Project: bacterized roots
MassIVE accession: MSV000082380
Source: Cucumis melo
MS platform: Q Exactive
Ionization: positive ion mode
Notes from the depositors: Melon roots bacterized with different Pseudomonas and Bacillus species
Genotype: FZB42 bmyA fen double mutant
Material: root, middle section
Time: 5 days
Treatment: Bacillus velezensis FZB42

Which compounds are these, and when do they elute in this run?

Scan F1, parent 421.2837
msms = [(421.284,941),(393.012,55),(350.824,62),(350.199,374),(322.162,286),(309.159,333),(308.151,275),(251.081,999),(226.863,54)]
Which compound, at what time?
C27H37N2O2+; most likely C27H36N2O2 as [M+H]+. No structure assigned. Likely class: Anthracenes. (p = 0.98). Elutes at 6.23 min.
Peaks:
  m/z 421.284 precursor
  m/z 350.199 C22H26N2O2+•
  m/z 309.159 C19H21N2O2+
  m/z 308.151 C19H20N2O2+•
  m/z 251.081 C15H11N2O2+
Ranked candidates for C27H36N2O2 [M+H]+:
  CCCCCCCCNc1ccc(NCCCCC)c2c1C(=O)c1ccccc1C2=O (in silico), p=0.14
  1-(2-ethylhexylamino)-4-(pentylamino)anthracene-9,10-dione, CCCCCNc1ccc(NCC(CC)CCCC)c2c1C(=O)c1ccccc1C2=O, p=0.06
  CCCCC(CC)CNc1ccc(NCCC(C)C)c2c1C(=O)c1ccccc1C2=O, p=0.04
  other, p=0.76

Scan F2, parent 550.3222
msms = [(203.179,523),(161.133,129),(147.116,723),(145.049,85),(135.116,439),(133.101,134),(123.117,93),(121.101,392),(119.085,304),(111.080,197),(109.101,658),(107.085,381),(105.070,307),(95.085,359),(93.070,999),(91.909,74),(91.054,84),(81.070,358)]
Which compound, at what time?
C26H48NO11+; most likely C26H44O11 as [M+NH4]+. No structure assigned. Likely class: Prenol lipids. (p = 0.98). Elutes at 3.12 min.
Peaks:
  m/z 203.179 C15H23+
  m/z 161.133 C12H17+
  m/z 147.116 C11H15+
  m/z 145.049 C6H9O4+
  m/z 135.116 C10H15+
  m/z 133.101 C10H13+
  m/z 123.117 C9H15+
  m/z 121.101 C9H13+
  m/z 119.085 C9H11+
  m/z 111.080 C7H11O+
  m/z 109.101 C8H13+
  m/z 107.085 C8H11+
  m/z 105.070 C8H9+
  m/z 95.085 C7H11+
  m/z 93.070 C7H9+
  m/z 91.054 C7H7+
  m/z 81.070 C6H9+

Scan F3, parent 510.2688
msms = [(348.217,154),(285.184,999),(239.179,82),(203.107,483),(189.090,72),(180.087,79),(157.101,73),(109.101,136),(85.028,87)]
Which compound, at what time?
C26H40NO9+; most likely C26H36O9 as [M+NH4]+. No structure assigned. Likely class: Prenol lipids. (p = 0.99). Elutes at 3.78 min.
Peaks:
  m/z 348.217 C20H30NO4+
  m/z 285.184 C19H25O2+
  m/z 239.179 C18H23+
  m/z 203.107 C13H15O2+
  m/z 189.090 C12H13O2+
  m/z 180.087 C6H14NO5+
  m/z 157.101 C12H13+
  m/z 109.101 C8H13+
  m/z 85.028 C4H5O2+
Ranked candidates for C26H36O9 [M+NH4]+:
  CC(C(=O)O)c1ccc2c(c1)CCC1C(C)(C(=O)OC3OC(CO)C(O)C(O)C3O)CCCC21C (in silico), p=0.19
  other, p=0.81

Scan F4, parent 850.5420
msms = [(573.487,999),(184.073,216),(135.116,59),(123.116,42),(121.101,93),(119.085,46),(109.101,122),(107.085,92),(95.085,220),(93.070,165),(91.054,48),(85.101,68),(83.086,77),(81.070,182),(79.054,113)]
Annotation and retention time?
Ion formula C43H81NO13P+; adduct and structure open. Likely class: Glycerophospholipids. (p = 0.99). Elutes at 5.41 min.
Peaks:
  m/z 573.487 C37H65O4+
  m/z 184.073 C5H15NO4P+
  m/z 135.116 C10H15+
  m/z 123.116 C9H15+
  m/z 121.101 C9H13+
  m/z 119.085 C9H11+
  m/z 109.101 C8H13+
  m/z 107.085 C8H11+
  m/z 95.085 C7H11+
  m/z 93.070 C7H9+
  m/z 91.054 C7H7+
  m/z 85.101 C6H13+
  m/z 83.086 C6H11+
  m/z 81.070 C6H9+
  m/z 79.054 C6H7+

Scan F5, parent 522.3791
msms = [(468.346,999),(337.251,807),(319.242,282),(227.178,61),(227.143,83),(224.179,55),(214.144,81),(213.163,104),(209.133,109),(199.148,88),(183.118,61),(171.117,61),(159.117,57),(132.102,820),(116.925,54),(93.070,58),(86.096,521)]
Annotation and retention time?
[M+H]+ of C30H51NO6: Leucocholic acid, CC(C)CC(NC(=O)CCC(C)C1CCC2C3C(O)CC4CC(O)CCC4(C)C3CC(O)C12C)C(=O)O, or an isomer much like it. Likely class: Steroids and steroid derivatives. (p = 0.95). Elutes at 4.52 min.
Peaks:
  m/z 468.346 C30H46NO3+ (loss of 3 H2O)
  m/z 227.178 C17H23+
  m/z 227.143 C16H19O+
  m/z 214.144 C11H20NO3+
  m/z 213.163 C16H21+
  m/z 209.133 C16H17+
  m/z 199.148 C15H19+
  m/z 171.117 C13H15+
  m/z 159.117 C12H15+
  m/z 132.102 C6H14NO2+
  m/z 93.070 C7H9+
  m/z 86.096 C5H12N+
Ranked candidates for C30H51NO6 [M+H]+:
  Leucocholic acid, CC(C)CC(NC(=O)CCC(C)C1CCC2C3C(O)CC4CC(O)CCC4(C)C3CC(O)C12C)C(=O)O, p=0.08
  Ile-CA, CCC(C)C(NC(=O)CCC(C)C1CCC2C3C(O)CC4CC(O)CCC4(C)C3CC(O)C12C)C(=O)O, p=0.06
  CC(CCC(=O)NCCCCCC(=O)O)C1CCC2C3C(O)CC4CC(O)CCC4(C)C3CC(O)C12C, p=0.06
  CCC(C)C(NC(=O)CCC(C)C1CCC2C3CC(O)C4CC(O)CCC4(C)C3CC(O)C12C)C(=O)O, p=0.03
  COC(=O)C(NC(=O)CCC(C)C1CCC2C3C(O)CC4CC(O)CCC4(C)C3CC(O)C12C)C(C)C, p=0.03
  other, p=0.74

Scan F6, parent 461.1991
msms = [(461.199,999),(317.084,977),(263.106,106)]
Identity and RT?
C19H34NaO11+; most likely C19H34O11 as [M+Na]+. No structure assigned. This ion alone may not settle the call. (p = 0.92). Elutes at 2.97 min.
Peaks:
  m/z 461.199 precursor
  m/z 317.084 C11H18NaO9+

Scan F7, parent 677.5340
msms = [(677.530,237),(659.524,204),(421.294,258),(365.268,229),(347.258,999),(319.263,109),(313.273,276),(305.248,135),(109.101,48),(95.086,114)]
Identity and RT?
Tentative composition C41H73O7+. (p = 0.66). Elutes at 6.59 min.
Peaks:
  m/z 677.530 precursor
  m/z 659.524 C41H71O6+ (loss of H2O)
  m/z 421.294 C25H41O5+
  m/z 365.268 C22H37O4+
  m/z 347.258 C22H35O3+
  m/z 319.263 C21H35O2+
  m/z 313.273 C19H37O3+
  m/z 305.248 C20H33O2+
  m/z 109.101 C8H13+
  m/z 95.086 C7H11+

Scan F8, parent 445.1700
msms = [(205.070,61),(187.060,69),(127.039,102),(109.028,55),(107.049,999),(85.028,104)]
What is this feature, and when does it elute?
C20H29O11+ fits the precursor and fragments; [M+H]+ of C20H28O11. Structure not assigned. Elutes at 2.07 min.
Peaks:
  m/z 205.070 C8H13O6+
  m/z 187.060 C8H11O5+
  m/z 127.039 C6H7O3+
  m/z 109.028 C6H5O2+
  m/z 107.049 C7H7O+
  m/z 85.028 C4H5O2+

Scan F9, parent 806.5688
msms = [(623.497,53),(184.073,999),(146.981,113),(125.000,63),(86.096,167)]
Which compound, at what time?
C46H81NO8P+; most likely C46H80NO8P as [M+H]+. No structure assigned. Likely class: Glycerophospholipids. (p = 0.91). Elutes at 5.36 min.
Peaks:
  m/z 184.073 C5H15NO4P+
  m/z 125.000 C2H6O4P+
  m/z 86.096 C5H12N+

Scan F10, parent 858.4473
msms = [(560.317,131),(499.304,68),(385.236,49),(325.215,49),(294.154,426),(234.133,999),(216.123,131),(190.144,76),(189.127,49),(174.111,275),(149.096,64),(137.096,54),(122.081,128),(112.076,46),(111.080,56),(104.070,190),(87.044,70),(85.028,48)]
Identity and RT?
Ion formula C42H68NO17+; adduct and structure open. Likely class: Steroids and steroid derivatives. (p = 0.92). Elutes at 2.93 min.
Peaks:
  m/z 560.317 C28H48O11+•
  m/z 499.304 C30H43O6+
  m/z 385.236 C24H33O4+
  m/z 325.215 C22H29O2+
  m/z 294.154 C12H24NO7+
  m/z 234.133 C10H20NO5+
  m/z 216.123 C10H18NO4+
  m/z 190.144 C9H20NO3+
  m/z 189.127 C13H17O+
  m/z 174.111 C8H16NO3+
  m/z 149.096 C10H13O+
  m/z 137.096 C9H13O+
  m/z 122.081 C4H12NO3+
  m/z 112.076 C6H10NO+
  m/z 111.080 C7H11O+
  m/z 104.070 C4H10NO2+
  m/z 87.044 C4H7O2+
  m/z 85.028 C4H5O2+

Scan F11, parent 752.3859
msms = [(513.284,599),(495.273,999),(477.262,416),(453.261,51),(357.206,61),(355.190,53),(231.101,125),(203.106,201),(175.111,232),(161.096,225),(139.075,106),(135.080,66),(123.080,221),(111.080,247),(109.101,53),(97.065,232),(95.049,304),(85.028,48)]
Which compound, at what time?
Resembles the [M+NH4]+ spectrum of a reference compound (CC(=O)OC(C)(C)C=CC(=O)C(C)(O)C1C(O)CC2(C)C3CC=C4C(C=C(OC5OC(CO)C(O)C(O)C5O)C(=O)C4(C)C)C3(C)C(=O)CC12C, m/z 736.3903); the precursor differs by +O. (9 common, 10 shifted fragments) So [M+NH4]+ of C38H54O14. The link is tentative. Elutes at 3.14 min.
Peaks:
  m/z 513.284 C30H41O7+
  m/z 495.273 C30H39O6+
  m/z 357.206 C22H29O4+
  m/z 203.106 C13H15O2+
  m/z 175.111 C12H15O+
  m/z 161.096 C11H13O+
  m/z 139.075 C8H11O2+
  m/z 135.080 C9H11O+
  m/z 123.080 C8H11O+
  m/z 111.080 C7H11O+
  m/z 109.101 C8H13+
  m/z 97.065 C6H9O+
  m/z 95.049 C6H7O+

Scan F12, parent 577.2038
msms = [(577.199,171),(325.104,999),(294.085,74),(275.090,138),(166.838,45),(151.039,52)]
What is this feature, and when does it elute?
C30H34NaO10+; most likely C30H34O10 as [M+Na]+. No structure assigned. (p = 0.95). Elutes at 2.71 min.
Peaks:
  m/z 577.199 precursor
  m/z 325.104 C17H18NaO5+
  m/z 151.039 C8H7O3+
Ranked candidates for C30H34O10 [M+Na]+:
  COC1=CC2(C=CC1=O)C(CO)C(c1ccc(O)c(OC)c1)OC2C(CO)Oc1ccc(C=CCO)cc1OC, p=0.12
  other, p=0.88

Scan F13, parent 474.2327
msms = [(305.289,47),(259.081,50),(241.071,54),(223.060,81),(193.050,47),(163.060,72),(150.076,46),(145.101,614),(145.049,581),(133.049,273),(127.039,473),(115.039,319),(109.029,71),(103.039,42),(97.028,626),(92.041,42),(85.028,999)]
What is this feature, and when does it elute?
C22H36NO10+; most likely C22H32O10 as [M+NH4]+. No structure assigned. (p = 0.99). Elutes at 2.77 min.
Peaks:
  m/z 259.081 C11H15O7+
  m/z 241.071 C11H13O6+
  m/z 223.060 C11H11O5+
  m/z 193.050 C10H9O4+
  m/z 163.060 C6H11O5+
  m/z 150.076 C5H12NO4+
  m/z 145.101 C11H13+
  m/z 145.049 C6H9O4+
  m/z 133.049 C5H9O4+
  m/z 127.039 C6H7O3+
  m/z 115.039 C5H7O3+
  m/z 109.029 C6H5O2+
  m/z 103.039 C4H7O3+
  m/z 97.028 C5H5O2+
  m/z 85.028 C4H5O2+

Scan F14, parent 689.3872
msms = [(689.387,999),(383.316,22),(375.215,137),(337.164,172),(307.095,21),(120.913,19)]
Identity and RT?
C36H58NaO11+; most likely C36H58O11 as [M+Na]+. No structure assigned. (p = 0.93). Elutes at 2.62 min.
Peaks:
  m/z 689.387 precursor
  m/z 383.316 C23H43O4+
  m/z 337.164 C18H25O6+

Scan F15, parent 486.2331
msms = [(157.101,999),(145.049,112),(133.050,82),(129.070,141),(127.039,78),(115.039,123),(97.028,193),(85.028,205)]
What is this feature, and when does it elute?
C23H36NO10+; most likely C23H32O10 as [M+NH4]+. No structure assigned. Likely class: Fatty Acyls. (p = 0.94). Elutes at 2.98 min.
Peaks:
  m/z 157.101 C12H13+
  m/z 145.049 C6H9O4+
  m/z 133.050 C5H9O4+
  m/z 129.070 C10H9+
  m/z 127.039 C6H7O3+
  m/z 115.039 C5H7O3+
  m/z 97.028 C5H5O2+
  m/z 85.028 C4H5O2+
